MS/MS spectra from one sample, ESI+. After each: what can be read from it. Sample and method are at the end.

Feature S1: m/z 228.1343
strong (>30%): 141.102 [C7H13N2O+] 169.097 [C8H13N2O2+] 211.108 [C10H15N2O3+]
medium (5-30%): 70.066 [C4H8N+] 71.069 85.040 [C3H5N2O+] 113.035 [C4H5N2O2+] 113.108 [C6H13N2+] 182.101 186.185 210.095
weak (<5%): 84.045 84.081 86.097
Annotation: C10H18N3O3+; most likely C10H17N3O3 as [M+H]+. No structure assigned. Likely class: Carboxylic acids and derivatives. Observed at 7.1 min.

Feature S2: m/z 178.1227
strong (>30%): 91.055 [C7H7+] 119.049 [C8H7O+] 178.123 [C11H16NO+ (precursor)]
medium (5-30%): 118.881 136.051 160.051 160.076 160.112 [C11H14N+]
weak (<5%): 116.972 136.076 [C8H10NO+] 150.055 150.091 [C9H12NO+] 161.082 172.942
Annotation: C11H16NO+; most likely C11H15NO as [M+H]+. No structure assigned. Observed at 7.2 min.

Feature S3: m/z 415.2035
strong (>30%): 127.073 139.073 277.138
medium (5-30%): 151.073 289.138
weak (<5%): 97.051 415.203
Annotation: No confident match or formula. Observed at 7.2 min.

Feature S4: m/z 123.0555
strong (>30%): 96.045 [C5H6NO+] 123.055 [C6H7N2O+ (precursor)]
weak (<5%): 78.034 95.013 95.050 105.045
Annotation: C6H7N2O+; most likely C6H6N2O as [M+H]+. No structure assigned. Likely class: Pyridines and derivatives. Observed at 7.3 min.
Possible structures for C6H6N2O [M+H]+ (probability): Nicotinamide, NC(=O)c1cccnc1, p=0.25; Picolinamide, NC(=O)c1ccccn1, p=0.11; other, p=0.64

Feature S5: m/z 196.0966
strong (>30%): 83.086 [C6H11+] 110.061 [C6H8NO+] 128.091 137.071 138.055 [C7H8NO2+] 152.036 152.070 [C8H10NO2+] 152.107 [C9H14NO+] 156.175 180.066 [C9H10NO3+] 180.102
medium (5-30%): 86.061 [C4H8NO+] 162.091 170.027
Annotation: Composition C10H14NO3+; not identified further. Observed at 7.3 min.

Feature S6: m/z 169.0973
strong (>30%): 109.076 [C6H9N2+] 151.087 [C8H11N2O+] 169.097 [C8H13N2O2+ (precursor)]
medium (5-30%): 70.066 [C4H8N+] 85.040 [C3H5N2O+] 98.061 [C5H8NO+] 109.065 [C7H9O+] 113.035 [C4H5N2O2+] 113.108 [C6H13N2+] 121.076 [C7H9N2+] 125.071 [C6H9N2O+] 133.076 [C8H9N2+]
weak (<5%): 96.081 [C6H10N+] 141.102 [C7H13N2O+]
Annotation: C8H13N2O2+; most likely C8H12N2O2 as [M+H]+. No structure assigned. Observed at 7.3 min.

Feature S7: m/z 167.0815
strong (>30%): 70.066 [C4H8N+] 139.086 [C7H11N2O+]
medium (5-30%): 167.081 [C8H11N2O2+ (precursor)]
weak (<5%): 111.092 123.044
Annotation: Composition C8H11N2O2+; not identified further. Observed at 7.3 min.
Possible structures for C8H10N2O2 [M+H]+ (probability): C=C1NC(=O)C2CCCN2C1=O, p=0.29; other, p=0.71

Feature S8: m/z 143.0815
strong (>30%): 72.081 [C4H10N+] 115.087 [C5H11N2O+]
medium (5-30%): 143.081 [C6H11N2O2+ (precursor)]
weak (<5%): 70.029 83.050 97.065 97.076
Annotation: Composition C6H11N2O2+; not identified further. Observed at 7.3 min.

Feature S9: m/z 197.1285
strong (>30%): 86.097 [C5H12N+] 113.071 [C5H9N2O+] 149.071 [C8H9N2O+] 165.066 169.134 [C9H17N2O+] 197.130 [C10H17N2O2+ (precursor)]
medium (5-30%): 85.040 [C3H5N2O+] 101.071 [C4H9N2O+] 119.061 [C7H7N2+] 137.060 [C8H9O2+] 141.102 [C7H13N2O+] 148.063 166.074 179.117 [C10H15N2O+]
Annotation: Composition C10H17N2O2+; not identified further. Observed at 7.4 min.

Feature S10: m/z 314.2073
strong (>30%): 70.066 [C4H8N+] 215.139 [C10H19N2O3+]
medium (5-30%): 72.081 [C4H10N+] 169.134 [C9H17N2O+] 197.128 [C10H17N2O2+] 314.207 [C15H28N3O4+ (precursor)]
weak (<5%): 98.060 116.071 118.086 126.055 171.149 199.144
Annotation: C15H28N3O4+; most likely C15H27N3O4 as [M+H]+. No structure assigned. Likely class: Carboxylic acids and derivatives. Observed at 7.5 min.
Possible structures for C15H27N3O4 [M+H]+ (probability): Val-Pro-Val, CC(C)C(N)C(=O)N1CCCC1C(=O)NC(C(=O)O)C(C)C, p=0.22; Pro-Val-Val, CC(C)C(NC(=O)C(NC(=O)C1CCCN1)C(C)C)C(=O)O, p=0.08; Val-Val-Pro, CC(C)C(N)C(=O)NC(C(=O)N1CCCC1C(=O)O)C(C)C, p=0.06; other, p=0.64

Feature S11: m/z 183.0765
strong (>30%): 127.087 [C6H11N2O+] 155.081 [C7H11N2O2+]
medium (5-30%): 86.061 [C4H8NO+] 98.061 [C5H8NO+] 99.056 [C4H7N2O+] 112.076 [C6H10NO+] 127.050 [C5H7N2O2+] 136.100 139.087 [C7H11N2O+] 140.071 [C7H10NO2+] 145.061 [C5H9N2O3+] 165.102 183.077 [C8H11N2O3+ (precursor)]
weak (<5%): 123.092
Annotation: Composition C8H11N2O3+; not identified further. Observed at 7.5 min.

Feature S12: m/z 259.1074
strong (>30%): 259.108 [C14H15N2O3+ (precursor)]
medium (5-30%): 70.066 [C4H8N+] 84.045 [C4H6NO+] 84.081 [C5H10N+] 86.097 111.044 [C6H7O2+] 130.065 [C9H8N+] 144.081 [C10H10N+] 172.075 182.097 [C13H12N+] 200.108 [C13H14NO+] 227.129 241.098 [C14H13N2O2+] 241.143
Annotation: Tentative composition C14H15N2O3+. Observed at 7.5 min.

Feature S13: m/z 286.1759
strong (>30%): 70.066 [C4H8N+] 127.087 [C6H11N2O+] 155.082 [C7H11N2O2+]
medium (5-30%): 86.097 [C5H12N+] 136.062 152.107 [C9H14NO+] 229.155 [C11H21N2O3+] 286.173 [C13H24N3O4+ (precursor)]
weak (<5%): 116.071 [C5H10NO2+] 128.071 151.087 173.092 186.112 269.150
Annotation: C13H24N3O4+; most likely C13H23N3O4 as [M+H]+. No structure assigned. Observed at 7.5 min.
Possible structures for C13H23N3O4 [M+H]+ (probability): Gly-Pro-Ile, CCC(C)C(NC(=O)C1CCCN1C(=O)CN)C(=O)O, p=0.16; Gly-Pro-Leu, CC(C)CC(NC(=O)C1CCCN1C(=O)CN)C(=O)O, p=0.10; other, p=0.74

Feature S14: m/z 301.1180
strong (>30%): 283.108 [C16H15N2O3+] 301.119 [C16H17N2O4+ (precursor)]
medium (5-30%): 70.066 [C4H8N+] 86.097 91.055 [C7H7+] 116.071 [C5H10NO2+] 119.050 [C8H7O+] 128.071 [C6H10NO2+] 140.143 151.075 [C9H11O2+] 212.095 268.084
weak (<5%): 142.086 [C7H12NO2+] 240.090
Annotation: C16H17N2O4+; most likely C16H16N2O4 as [M+H]+. No structure assigned. Observed at 7.6 min.

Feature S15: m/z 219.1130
strong (>30%): 201.103 [C12H13N2O+] 219.113 [C12H15N2O2+ (precursor)]
medium (5-30%): 113.035 [C4H5N2O2+] 119.061 [C7H7N2+] 159.092 [C10H11N2+] 160.075 [C10H10NO+] 171.092 [C11H11N2+] 175.087 [C10H11N2O+] 177.066 [C9H9N2O2+] 201.066
weak (<5%): 101.060 [C5H9O2+] 130.065 [C9H8N+] 132.081 [C9H10N+] 133.076 [C8H9N2+]
Annotation: C12H15N2O2+; most likely C12H14N2O2 as [M+H]+. No structure assigned. Observed at 7.6 min.
Possible structures for C12H14N2O2 [M+H]+ (probability): N-Acetylserotonin, CC(=O)NCCc1c[nH]c2ccc(O)cc12, p=0.16; 2-(1H-indol-3-ylmethylamino)propanoic acid, CC(NCc1c[nH]c2ccccc12)C(=O)O, p=0.04; other, p=0.80

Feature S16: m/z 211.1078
strong (>30%): 85.040 [C3H5N2O+] 113.108 [C6H13N2+] 141.102 [C7H13N2O+]
medium (5-30%): 70.066 [C4H8N+] 73.040 [C2H5N2O+] 86.097 [C5H12N+] 96.081 [C6H10N+] 113.035 [C4H5N2O2+] 124.076 [C7H10NO+] 169.097 [C8H13N2O2+] 211.108 [C10H15N2O3+ (precursor)]
weak (<5%): 84.081 [C5H10N+] 98.061 193.133
Annotation: Composition C10H15N2O3+; not identified further. Likely class: Carboxylic acids and derivatives. Observed at 7.6 min.

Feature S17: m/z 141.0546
strong (>30%): 81.034 [C5H5O+] 123.044 [C7H7O2+]
medium (5-30%): 95.050 [C6H7O+] 141.055 [C7H9O3+ (precursor)]
Annotation: C7H9O3+; most likely C7H8O3 as [M+H]+. No structure assigned. Observed at 7.7 min.

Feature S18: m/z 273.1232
strong (>30%): 195.092 [C13H11N2+] 255.113 [C15H15N2O2+] 273.123 [C15H17N2O3+ (precursor)]
medium (5-30%): 84.045 [C4H6NO+] 182.084 [C12H10N2+•] 209.107 [C14H13N2+] 225.102 [C14H13N2O+] 237.102 [C15H13N2O+]
weak (<5%): 136.076 [C8H10NO+] 172.076 181.076 [C12H9N2+] 206.084 207.092 [C14H11N2+] 211.087 [C13H11N2O+]
Annotation: C15H17N2O3+; most likely C15H16N2O3 as [M+H]+. No structure assigned. Likely class: Harmala alkaloids. Observed at 7.8 min.
Possible structures for C15H16N2O3 [M+H]+ (probability): OCC(O)C(O)Cc1nccc2c1[nH]c1ccccc12 (in silico), p=0.19; 4-(9H-Pyrido[3,4-b]indol-1-yl)-1,2,4-butanetriol, OCC(O)CC(O)c1nccc2c1[nH]c1ccccc12, p=0.04; other, p=0.77

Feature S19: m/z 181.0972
strong (>30%): 121.076 [C7H9N2+] 122.084 [C7H10N2+•] 133.076 [C8H9N2+] 135.092 [C8H11N2+] 145.076 [C9H9N2+] 163.087 [C9H11N2O+] 181.097 [C9H13N2O2+ (precursor)]
medium (5-30%): 109.076 [C6H9N2+] 124.051 125.071 [C6H9N2O+] 134.084 142.061 150.079 [C8H10N2O+•] 151.087 [C8H11N2O+]
Annotation: Composition C9H13N2O2+; not identified further. Observed at 7.8 min.

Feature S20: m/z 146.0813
strong (>30%): 72.081 [C4H10N+] 100.076 [C5H10NO+] 118.065 128.050
medium (5-30%): 70.066 [C4H8N+] 85.065 [C5H9O+] 86.097 91.055 118.967 121.966 122.970 128.107 129.091 146.080 [C6H12NO3+ (precursor)]
Annotation: C6H12NO3+; most likely C6H11NO3 as [M+H]+. No structure assigned. Likely class: Carboxylic acids and derivatives. Observed at 7.9 min.

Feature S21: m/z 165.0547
strong (>30%): 81.034 [C5H5O+] 91.055 [C7H7+] 95.050 [C6H7O+] 97.029 [C5H5O2+] 119.049 [C8H7O+] 123.044 [C7H7O2+] 137.060 [C8H9O2+]
medium (5-30%): 81.070 [C6H9+] 83.061 95.013 [C5H3O2+] 109.065 [C7H9O+] 137.107 147.044 [C9H7O2+] 165.054 [C9H9O3+ (precursor)]
Annotation: Composition C9H9O3+; not identified further. Observed at 7.9 min.

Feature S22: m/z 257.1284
strong (>30%): 195.092 [C13H11N2+] 239.118 [C15H15N2O+] 257.130 [C15H17N2O2+ (precursor)]
medium (5-30%): 70.066 [C4H8N+] 121.076 [C7H9N2+] 136.062 182.084 196.095 198.091 [C13H12NO+] 206.084 [C14H10N2+•] 209.108 [C14H13N2+] 219.092 221.107 [C15H13N2+] 239.083
Annotation: Composition C15H17N2O2+; not identified further. Observed at 8.0 min.

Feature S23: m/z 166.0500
strong (>30%): 138.055 [C7H8NO2+]
medium (5-30%): 95.050 [C6H7O+] 166.050 [C8H8NO3+ (precursor)]
weak (<5%): 82.066 92.050 110.060 [C6H8NO+] 120.045 120.081 136.095 148.077 148.095
Annotation: Composition C8H8NO3+; not identified further. Observed at 8.1 min.

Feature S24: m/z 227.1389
strong (>30%): 141.102 [C7H13N2O+] 211.107 [C10H15N2O3+]
medium (5-30%): 85.040 [C3H5N2O+] 86.097 [C5H12N+] 96.081 [C6H10N+] 105.070 [C8H9+] 113.035 [C4H5N2O2+] 113.108 [C6H13N2+] 169.097 [C8H13N2O2+]
weak (<5%): 73.040 [C2H5N2O+] 95.086 124.076 183.092 201.123
Annotation: C11H19N2O3+; most likely C11H18N2O3 as [M+H]+. No structure assigned. Likely class: Carboxylic acids and derivatives. Observed at 8.1 min.

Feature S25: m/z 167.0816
strong (>30%): 121.076 [C7H9N2+] 167.081 [C8H11N2O2+ (precursor)]
medium (5-30%): 122.084 [C7H10N2+•] 123.092 [C7H11N2+] 149.071 [C8H9N2O+] 149.107
weak (<5%): 81.070 94.066 108.069 111.056 125.071 126.092 139.032 139.087
Annotation: Composition C8H11N2O2+; not identified further. Observed at 8.1 min.

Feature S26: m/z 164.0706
strong (>30%): 105.034 [C7H5O+] 121.065 [C8H9O+]
medium (5-30%): 91.055 [C7H7+] 93.070 [C7H9+] 95.050 [C6H7O+] 103.055 [C8H7+] 110.060 [C6H8NO+] 120.081 [C8H10N+] 124.076 138.055 [C7H8NO2+] 138.091 148.076 149.060 152.034
Annotation: Composition C9H10NO2+; not identified further. Observed at 8.2 min.

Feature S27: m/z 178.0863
strong (>30%): 108.045 [C6H6NO+] 121.065 [C8H9O+] 134.060 [C8H8NO+] 152.071 [C8H10NO2+]
medium (5-30%): 79.055 [C6H7+] 80.050 [C5H6N+] 91.055 [C7H7+] 106.065 [C7H8N+] 132.081 [C9H10N+] 134.088 135.092 160.076 [C10H10NO+] 162.055 [C9H8NO2+] 162.081
Annotation: Composition C10H12NO2+; not identified further. Observed at 8.3 min.

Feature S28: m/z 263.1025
strong (>30%): 91.055 [C7H7+] 107.049 [C7H7O+] 136.076 [C8H10NO+] 175.087 [C10H11N2O+] 203.082 [C11H11N2O2+] 245.092 [C13H13N2O3+]
medium (5-30%): 72.081 [C4H10N+] 120.081 [C8H10N+] 130.065 [C9H8N+] 157.076 [C10H9N2+] 157.097 190.123 203.109 235.144
Annotation: C13H15N2O4+; most likely C13H14N2O4 as [M+H]+. No structure assigned. Observed at 8.4 min.
Possible structures for C13H14N2O4 [M+H]+ (probability): O=C(O)CC1NC(=O)C(Cc2ccccc2)NC1=O, p=0.20; other, p=0.80

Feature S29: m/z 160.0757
strong (>30%): 106.066 [C7H8N+] 120.081 134.060 [C8H8NO+]
medium (5-30%): 79.055 [C6H7+] 91.055 [C7H7+] 118.066 [C8H8N+] 132.081 [C9H10N+] 133.084 134.050 134.088 144.071 144.081 152.034 160.076 [C10H10NO+ (precursor)]
Annotation: Composition C10H10NO+; not identified further. Observed at 8.4 min.

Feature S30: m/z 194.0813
strong (>30%): 110.060 [C6H8NO+] 136.039 [C7H6NO2+] 154.050 [C7H8NO3+]
medium (5-30%): 111.044 [C6H7O2+]
weak (<5%): 80.050 81.070 92.050 [C6H6N+] 93.034 95.086 108.045 178.050 178.086 186.074
Annotation: Composition C10H12NO3+; not identified further. Observed at 8.4 min.

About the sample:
Organism: Streptomyces scabies
Mass spectrometer: Q Exactive
Genotype: knockout
Medium: YMS
Extract: methanol
Project: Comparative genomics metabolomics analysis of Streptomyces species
